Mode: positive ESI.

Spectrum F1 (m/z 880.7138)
67.0548 13 C5H7+
76.0396 34 C2H6NO2+
77.0465 19
79.0547 13 C6H7+
81.0704 14 C6H9+
86.0969 20 C5H12N+
91.0550 21 C7H7+
93.0700 9 C7H9+
95.0858 11 C7H11+
104.1064 5 C5H14NO+
105.0700 11 C8H9+
107.0858 10 C8H11+
117.0698 8 C9H9+
119.0862 9 C9H11+
121.1008 8 C9H13+
125.0008 9 C2H6O4P+
131.0865 7 C10H11+
133.1009 6 C10H13+
159.1159 4
178.1324 5
184.0728 100 C5H15NO4P+
294.3183 13
301.0441 8
327.3007 10
328.3003 19 C23H38N+
329.3046 18 C20H41O3+
330.3089 9
345.3076 5
346.3162 11
347.3147 15 C20H43O4+
348.3236 7
420.3417 10
421.3416 23
422.3472 32
423.3545 18
424.3576 5
-> ether phosphatidylcholine; PC O-44:4; C52H98NO7P; [M+H]+.

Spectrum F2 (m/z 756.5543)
60.0815 4 C3H10N+
86.0971 21 C5H12N+
124.9995 12 C2H6O4P+
184.0733 100 C5H15NO4P+
-> Fragments are those of a phosphatidylcholine. Mass fits PC 34:3, C42H78NO8P, as [M+H]+. Sum composition; the individual chains are not resolved.

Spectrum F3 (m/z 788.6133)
60.0816 4 C3H10N+
86.0972 21 C5H12N+
124.9995 13 C2H6O4P+
184.0731 100 C5H15NO4P+
185.0774 5
-> [M+H]+ of PC 36:1, C44H86NO8P (rule-based lipid annotation).

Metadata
Organism listed for the study: Rattus norvegicus
MS platform: Thermo Q Exactive HF-X Orbitrap
Method: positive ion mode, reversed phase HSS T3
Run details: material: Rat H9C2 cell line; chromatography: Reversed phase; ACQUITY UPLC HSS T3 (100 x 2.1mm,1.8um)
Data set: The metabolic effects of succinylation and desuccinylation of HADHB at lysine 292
